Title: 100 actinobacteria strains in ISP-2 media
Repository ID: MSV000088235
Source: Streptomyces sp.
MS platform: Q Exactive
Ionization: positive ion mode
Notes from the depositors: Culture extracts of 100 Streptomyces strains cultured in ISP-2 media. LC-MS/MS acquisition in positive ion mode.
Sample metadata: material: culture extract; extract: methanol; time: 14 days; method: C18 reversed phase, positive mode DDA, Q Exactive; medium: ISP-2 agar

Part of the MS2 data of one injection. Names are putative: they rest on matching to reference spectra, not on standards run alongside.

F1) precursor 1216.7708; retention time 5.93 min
**medium [5-30%]** 1154.7693 [C61H108N3O17+]; 1171.8015; 1198.7594 [C62H108N3O19+]; 1173.7822; 1112.7588 [C59H106N3O16+]; 1136.7616; 1180.7507 [C62H106N3O18+]; 1199.7607
**strong [above 30% of base peak]** 1216.7709 [C62H110N3O20+ (precursor)]; 1172.7804 [C61H110N3O18+]
Likely formula C62H109N3O20 ([M+H]+, ion C62H110N3O20+). Confidence 0.92.
Possible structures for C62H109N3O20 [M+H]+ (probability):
- Malolactomycin C, CNC(=N)NCCCCCC=C(C)CC(C)C1OC(=O)C(C)C(O)C(C)=CCC(O)C(C)C(O)CC(O)C(C)C(O)CCC(C)C(O)CC2(O)OC(CC(OC(=O)CC(=O)O)CC(O)CC(O)CC(O)C(C)C(O)C=CC=CC1C)CC(O)C2O, p=0.46
- CNC(=N)NCCCCCC=C(C)CC(C)C1OC(=O)C(C)C(O)C(C)=CCC(O)C(C)C(O)CC(O)C(C)C(O)CCC(C)C(O)CC2(O)OC(CC(O)CC(OC(=O)CC(=O)O)CC(O)CC(O)C(C)C(O)C=CC=CC1C)CC(O)C2O (in silico), p=0.04
- other, p=0.50

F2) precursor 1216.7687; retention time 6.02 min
**medium [5-30%]** 1173.7817; 1154.7678 [C61H108N3O17+]; 1198.7588 [C62H108N3O19+]; 1112.7563 [C59H106N3O16+]; 1171.8015; 1136.7585 [C61H106N3O16+]; 1155.7714; 1180.7474 [C62H106N3O18+]
**strong [above 30% of base peak]** 1216.7690 [C62H110N3O20+ (precursor)]; 1172.7791 [C61H110N3O18+]
Likely formula C62H109N3O20 ([M+H]+, ion C62H110N3O20+). Confidence 0.94.
Possible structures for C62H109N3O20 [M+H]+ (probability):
- Malolactomycin C, CNC(=N)NCCCCCC=C(C)CC(C)C1OC(=O)C(C)C(O)C(C)=CCC(O)C(C)C(O)CC(O)C(C)C(O)CCC(C)C(O)CC2(O)OC(CC(OC(=O)CC(=O)O)CC(O)CC(O)CC(O)C(C)C(O)C=CC=CC1C)CC(O)C2O, p=0.46
- CNC(=N)NCCCCCC=C(C)CC(C)C1OC(=O)C(C)C(O)C(C)=CCC(O)C(C)C(O)CC(O)C(C)C(O)CCC(C)C(O)CC2(O)OC(CC(O)CC(OC(=O)CC(=O)O)CC(O)CC(O)C(C)C(O)C=CC=CC1C)CC(O)C2O (in silico), p=0.04
- other, p=0.50

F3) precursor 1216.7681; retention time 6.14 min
**medium [5-30%]** 1173.7812; 1136.7565 [C61H106N3O16+]; 1180.7463 [C62H106N3O18+]; 1199.7606; 1155.7715; 1112.7572 [C59H106N3O16+]
**strong [above 30% of base peak]** 1216.7679 [C62H110N3O20+ (precursor)]; 1172.7781 [C61H110N3O18+]; 1154.7673 [C61H108N3O17+]; 1198.7573 [C62H108N3O19+]
Likely formula C62H109N3O20 ([M+H]+, ion C62H110N3O20+). Confidence 0.94.
Possible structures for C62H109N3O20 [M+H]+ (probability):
- Malolactomycin C, CNC(=N)NCCCCCC=C(C)CC(C)C1OC(=O)C(C)C(O)C(C)=CCC(O)C(C)C(O)CC(O)C(C)C(O)CCC(C)C(O)CC2(O)OC(CC(OC(=O)CC(=O)O)CC(O)CC(O)CC(O)C(C)C(O)C=CC=CC1C)CC(O)C2O, p=0.46
- CNC(=N)NCCCCCC=C(C)CC(C)C1OC(=O)C(C)C(O)C(C)=CCC(O)C(C)C(O)CC(O)C(C)C(O)CCC(C)C(O)CC2(O)OC(CC(O)CC(OC(=O)CC(=O)O)CC(O)CC(O)C(C)C(O)C=CC=CC1C)CC(O)C2O (in silico), p=0.04
- other, p=0.50

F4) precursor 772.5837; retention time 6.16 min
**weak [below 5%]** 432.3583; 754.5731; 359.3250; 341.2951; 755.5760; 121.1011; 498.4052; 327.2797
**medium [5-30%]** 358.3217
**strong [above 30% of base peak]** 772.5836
No confident match or formula.

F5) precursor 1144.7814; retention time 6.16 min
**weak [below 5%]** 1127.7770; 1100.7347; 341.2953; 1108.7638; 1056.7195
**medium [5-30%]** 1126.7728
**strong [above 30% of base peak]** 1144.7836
Not annotated.

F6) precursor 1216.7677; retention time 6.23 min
**medium [5-30%]** 1173.7817; 1136.7581 [C61H106N3O16+]; 1180.7476 [C62H106N3O18+]; 1199.7612; 1155.7714; 1171.8018
**strong [above 30% of base peak]** 1216.7693 [C62H110N3O20+ (precursor)]; 1172.7792 [C61H110N3O18+]; 1154.7686 [C61H108N3O17+]; 1198.7588 [C62H108N3O19+]
Likely formula C62H109N3O20 ([M+H]+, ion C62H110N3O20+). Confidence 0.94.
Possible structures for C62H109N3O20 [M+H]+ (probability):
- Malolactomycin C, CNC(=N)NCCCCCC=C(C)CC(C)C1OC(=O)C(C)C(O)C(C)=CCC(O)C(C)C(O)CC(O)C(C)C(O)CCC(C)C(O)CC2(O)OC(CC(OC(=O)CC(=O)O)CC(O)CC(O)CC(O)C(C)C(O)C=CC=CC1C)CC(O)C2O, p=0.46
- CNC(=N)NCCCCCC=C(C)CC(C)C1OC(=O)C(C)C(O)C(C)=CCC(O)C(C)C(O)CC(O)C(C)C(O)CCC(C)C(O)CC2(O)OC(CC(O)CC(OC(=O)CC(=O)O)CC(O)CC(O)C(C)C(O)C=CC=CC1C)CC(O)C2O (in silico), p=0.04
- other, p=0.50

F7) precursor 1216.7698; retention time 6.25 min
**medium [5-30%]** 1173.7816; 1180.7485 [C62H106N3O18+]; 1171.8019; 1136.7579 [C61H106N3O16+]; 1199.7607; 1155.7706
**strong [above 30% of base peak]** 1216.7699 [C62H110N3O20+ (precursor)]; 1172.7799 [C61H110N3O18+]; 1154.7684 [C61H108N3O17+]; 1198.7592 [C62H108N3O19+]
Likely formula C62H109N3O20 ([M+H]+, ion C62H110N3O20+). Confidence 0.93.
Possible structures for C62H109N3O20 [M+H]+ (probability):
- Malolactomycin C, CNC(=N)NCCCCCC=C(C)CC(C)C1OC(=O)C(C)C(O)C(C)=CCC(O)C(C)C(O)CC(O)C(C)C(O)CCC(C)C(O)CC2(O)OC(CC(OC(=O)CC(=O)O)CC(O)CC(O)CC(O)C(C)C(O)C=CC=CC1C)CC(O)C2O, p=0.46
- CNC(=N)NCCCCCC=C(C)CC(C)C1OC(=O)C(C)C(O)C(C)=CCC(O)C(C)C(O)CC(O)C(C)C(O)CCC(C)C(O)CC2(O)OC(CC(O)CC(OC(=O)CC(=O)O)CC(O)CC(O)C(C)C(O)C=CC=CC1C)CC(O)C2O (in silico), p=0.04
- other, p=0.50

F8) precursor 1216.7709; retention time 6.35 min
**medium [5-30%]** 1171.8020; 1173.7815; 1180.7489 [C62H106N3O18+]; 1136.7579 [C61H106N3O16+]; 1199.7610; 1197.7803
**strong [above 30% of base peak]** 1216.7705 [C62H110N3O20+ (precursor)]; 1172.7799 [C61H110N3O18+]; 1198.7594 [C62H108N3O19+]; 1154.7690 [C61H108N3O17+]
Likely formula C62H109N3O20 ([M+H]+, ion C62H110N3O20+). Confidence 0.92.
Possible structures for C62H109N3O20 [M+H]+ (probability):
- Malolactomycin C, CNC(=N)NCCCCCC=C(C)CC(C)C1OC(=O)C(C)C(O)C(C)=CCC(O)C(C)C(O)CC(O)C(C)C(O)CCC(C)C(O)CC2(O)OC(CC(OC(=O)CC(=O)O)CC(O)CC(O)CC(O)C(C)C(O)C=CC=CC1C)CC(O)C2O, p=0.46
- CNC(=N)NCCCCCC=C(C)CC(C)C1OC(=O)C(C)C(O)C(C)=CCC(O)C(C)C(O)CC(O)C(C)C(O)CCC(C)C(O)CC2(O)OC(CC(O)CC(OC(=O)CC(=O)O)CC(O)CC(O)C(C)C(O)C=CC=CC1C)CC(O)C2O (in silico), p=0.04
- other, p=0.50

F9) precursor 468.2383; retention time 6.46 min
**medium [5-30%]** 376.1908 [C24H26NO3+]; 107.0855 [C8H11+]; 418.2014 [C26H28NO4+]; 436.2119 [C26H30NO5+]; 360.1435 [C19H22NO6+]; 300.1230 [C17H18NO4+]; 352.1544 [C21H22NO4+]
**strong [above 30% of base peak]** 159.1169 [C12H15+]; 187.1117 [C13H15O+]; 172.0883 [C12H12O+•]
The ion is C27H34NO6+. Confidence 0.99.
Possible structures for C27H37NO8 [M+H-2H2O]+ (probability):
- COC1CCC=C(C)C(=O)NC2=CC(=O)C(=O)C(=C2O)C2OC(C(C)C=C(C)C1O)C(OC)CC2C, p=0.15
- other, p=0.85

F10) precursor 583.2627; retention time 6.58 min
**weak [below 5%]** 159.1171 [C12H15+]; 491.2248
**medium [5-30%]** 490.2204 [C27H33NNaO6+]; 583.2628 [C29H40N2NaO9+ (precursor)]; 492.2359 [C27H35NNaO6+]; 539.2728 [C28H40N2NaO7+]; 523.2498; 442.1835 [C22H29NNaO7+]; 187.1118 [C13H15O+]
**strong [above 30% of base peak]** 522.2465 [C28H37NNaO7+]
Formula C29H40N2O9, ion [M+Na]+. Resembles Geldanamycin (COc1c(O)cc2c(O)c1C=C(C)CC(OC)C(O)C(C)C=C(C)C(OC(N)=O)C(OC)C=CC=C(C)C(=O)N2) but not peak for peak; possibly an isomer.

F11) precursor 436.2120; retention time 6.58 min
**medium [5-30%]** 386.1751 [C25H24NO3+]; 107.0856 [C8H11+]; 187.1119 [C13H15O+]; 159.1170 [C12H15+]
**strong [above 30% of base peak]** 436.2119 [C26H30NO5+ (precursor)]; 113.0598 [C6H9O2+]; 123.0806 [C8H11O+]; 418.2016 [C26H28NO4+]; 404.1856 [C25H26NO4+]; 376.1910 [C24H26NO3+]
The ion is C26H30NO5+. Confidence 0.99.

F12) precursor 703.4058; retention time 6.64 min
**medium [5-30%]** 187.1120 [C13H15O+]; 123.0805 [C8H11O+]
**strong [above 30% of base peak]** 149.1327 [C11H17+]; 109.1013 [C8H13+]; 167.1432 [C11H19O+]; 107.0856 [C8H11+]; 177.0911 [C11H13O2+]; 159.1172 [C12H15+]; 121.1013 [C9H13+]; 289.2163 [C19H29O2+]
The ion is C39H59O11+. Confidence 0.99.

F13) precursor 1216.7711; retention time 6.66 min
**medium [5-30%]** 1173.7816; 1136.7581 [C61H106N3O16+]; 1180.7476 [C62H106N3O18+]; 1199.7606; 1155.7714; 1171.8014
**strong [above 30% of base peak]** 1216.7697 [C62H110N3O20+ (precursor)]; 1172.7791 [C61H110N3O18+]; 1198.7582 [C62H108N3O19+]; 1154.7672 [C61H108N3O17+]
Likely formula C62H109N3O20 ([M+H]+, ion C62H110N3O20+). Confidence 0.92.
Possible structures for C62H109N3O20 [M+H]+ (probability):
- Malolactomycin C, CNC(=N)NCCCCCC=C(C)CC(C)C1OC(=O)C(C)C(O)C(C)=CCC(O)C(C)C(O)CC(O)C(C)C(O)CCC(C)C(O)CC2(O)OC(CC(OC(=O)CC(=O)O)CC(O)CC(O)CC(O)C(C)C(O)C=CC=CC1C)CC(O)C2O, p=0.46
- CNC(=N)NCCCCCC=C(C)CC(C)C1OC(=O)C(C)C(O)C(C)=CCC(O)C(C)C(O)CC(O)C(C)C(O)CCC(C)C(O)CC2(O)OC(CC(O)CC(OC(=O)CC(=O)O)CC(O)CC(O)C(C)C(O)C=CC=CC1C)CC(O)C2O (in silico), p=0.04
- other, p=0.50

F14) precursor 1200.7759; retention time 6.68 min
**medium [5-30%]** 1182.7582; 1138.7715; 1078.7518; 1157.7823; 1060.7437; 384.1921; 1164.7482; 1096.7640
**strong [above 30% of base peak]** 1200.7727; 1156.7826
Not annotated.

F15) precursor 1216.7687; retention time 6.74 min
**medium [5-30%]** 1173.7820; 1136.7583 [C61H106N3O16+]; 1180.7489 [C62H106N3O18+]; 1112.7603 [C59H106N3O16+]; 1199.7634; 1155.7684
**strong [above 30% of base peak]** 1216.7686 [C62H110N3O20+ (precursor)]; 1172.7787 [C61H110N3O18+]; 1154.7682 [C61H108N3O17+]; 1198.7588 [C62H108N3O19+]
Likely formula C62H109N3O20 ([M+H]+, ion C62H110N3O20+). Confidence 0.93.
Possible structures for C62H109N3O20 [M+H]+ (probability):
- Malolactomycin C, CNC(=N)NCCCCCC=C(C)CC(C)C1OC(=O)C(C)C(O)C(C)=CCC(O)C(C)C(O)CC(O)C(C)C(O)CCC(C)C(O)CC2(O)OC(CC(OC(=O)CC(=O)O)CC(O)CC(O)CC(O)C(C)C(O)C=CC=CC1C)CC(O)C2O, p=0.46
- CNC(=N)NCCCCCC=C(C)CC(C)C1OC(=O)C(C)C(O)C(C)=CCC(O)C(C)C(O)CC(O)C(C)C(O)CCC(C)C(O)CC2(O)OC(CC(O)CC(OC(=O)CC(=O)O)CC(O)CC(O)C(C)C(O)C=CC=CC1C)CC(O)C2O (in silico), p=0.04
- other, p=0.50

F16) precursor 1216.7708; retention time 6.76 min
**medium [5-30%]** 1173.7828; 1136.7594 [C61H106N3O16+]; 1180.7468 [C62H106N3O18+]; 1079.7561 [C56H107N2O17+]; 1199.7574; 1155.7708
**strong [above 30% of base peak]** 1216.7689 [C62H110N3O20+ (precursor)]; 1172.7787 [C61H110N3O18+]; 1154.7679 [C61H108N3O17+]; 1198.7583 [C62H108N3O19+]
Likely formula C62H109N3O20 ([M+H]+, ion C62H110N3O20+). Confidence 0.92.
Possible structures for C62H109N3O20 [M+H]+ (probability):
- Malolactomycin C, CNC(=N)NCCCCCC=C(C)CC(C)C1OC(=O)C(C)C(O)C(C)=CCC(O)C(C)C(O)CC(O)C(C)C(O)CCC(C)C(O)CC2(O)OC(CC(OC(=O)CC(=O)O)CC(O)CC(O)CC(O)C(C)C(O)C=CC=CC1C)CC(O)C2O, p=0.46
- CNC(=N)NCCCCCC=C(C)CC(C)C1OC(=O)C(C)C(O)C(C)=CCC(O)C(C)C(O)CC(O)C(C)C(O)CCC(C)C(O)CC2(O)OC(CC(O)CC(OC(=O)CC(=O)O)CC(O)CC(O)C(C)C(O)C=CC=CC1C)CC(O)C2O (in silico), p=0.04
- other, p=0.50

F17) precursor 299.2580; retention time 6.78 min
**weak [below 5%]** 151.1482 [C11H19+]; 113.0597 [C6H9O2+]; 109.0648 [C7H9O+]
**medium [5-30%]** 109.1013 [C8H13+]; 243.2318 [C15H31O2+]; 123.1169 [C9H15+]; 137.1327 [C10H17+]; 111.1169 [C8H15+]; 123.0805 [C8H11O+]
**strong [above 30% of base peak]** 299.2582 [C18H35O3+ (precursor)]
The ion is C18H35O3+. Confidence 0.98.

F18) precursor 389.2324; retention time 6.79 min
**medium [5-30%]** 371.2220 [C23H31O4+]; 389.2325 [C23H33O5+ (precursor)]; 189.1275 [C13H17O+]; 115.0391 [C5H7O3+]; 175.1119 [C12H15O+]; 311.2006 [C21H27O2+]; 289.1435 [C17H21O4+]; 157.1013 [C12H13+]; 121.0649 [C8H9O+]
**strong [above 30% of base peak]** 167.0704 [C9H11O3+]
The ion is C23H33O5+. Confidence 1.00.

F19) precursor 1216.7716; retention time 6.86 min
**medium [5-30%]** 1173.7809; 1136.7550; 1180.7484 [C62H106N3O18+]; 1165.7548; 1155.7700; 1171.8003
**strong [above 30% of base peak]** 1216.7689 [C62H110N3O20+ (precursor)]; 1172.7788 [C61H110N3O18+]; 1154.7681 [C61H108N3O17+]; 1198.7570 [C62H108N3O19+]
Likely formula C62H109N3O20 ([M+H]+, ion C62H110N3O20+). Confidence 0.91.
Possible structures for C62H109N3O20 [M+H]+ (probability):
- Malolactomycin C, CNC(=N)NCCCCCC=C(C)CC(C)C1OC(=O)C(C)C(O)C(C)=CCC(O)C(C)C(O)CC(O)C(C)C(O)CCC(C)C(O)CC2(O)OC(CC(OC(=O)CC(=O)O)CC(O)CC(O)CC(O)C(C)C(O)C=CC=CC1C)CC(O)C2O, p=0.46
- CNC(=N)NCCCCCC=C(C)CC(C)C1OC(=O)C(C)C(O)C(C)=CCC(O)C(C)C(O)CC(O)C(C)C(O)CCC(C)C(O)CC2(O)OC(CC(O)CC(OC(=O)CC(=O)O)CC(O)CC(O)C(C)C(O)C=CC=CC1C)CC(O)C2O (in silico), p=0.04
- other, p=0.50

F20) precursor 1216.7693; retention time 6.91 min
**medium [5-30%]** 1173.7822; 1136.7576 [C61H106N3O16+]; 1180.7467 [C62H106N3O18+]; 1155.7720; 1112.7556 [C59H106N3O16+]; 1199.7628
**strong [above 30% of base peak]** 1216.7682 [C62H110N3O20+ (precursor)]; 1172.7782 [C61H110N3O18+]; 1154.7677 [C61H108N3O17+]; 1198.7576 [C62H108N3O19+]
Likely formula C62H109N3O20 ([M+H]+, ion C62H110N3O20+). Confidence 0.93.
Possible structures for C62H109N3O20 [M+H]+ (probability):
- Malolactomycin C, CNC(=N)NCCCCCC=C(C)CC(C)C1OC(=O)C(C)C(O)C(C)=CCC(O)C(C)C(O)CC(O)C(C)C(O)CCC(C)C(O)CC2(O)OC(CC(OC(=O)CC(=O)O)CC(O)CC(O)CC(O)C(C)C(O)C=CC=CC1C)CC(O)C2O, p=0.46
- CNC(=N)NCCCCCC=C(C)CC(C)C1OC(=O)C(C)C(O)C(C)=CCC(O)C(C)C(O)CC(O)C(C)C(O)CCC(C)C(O)CC2(O)OC(CC(O)CC(OC(=O)CC(=O)O)CC(O)CC(O)C(C)C(O)C=CC=CC1C)CC(O)C2O (in silico), p=0.04
- other, p=0.50
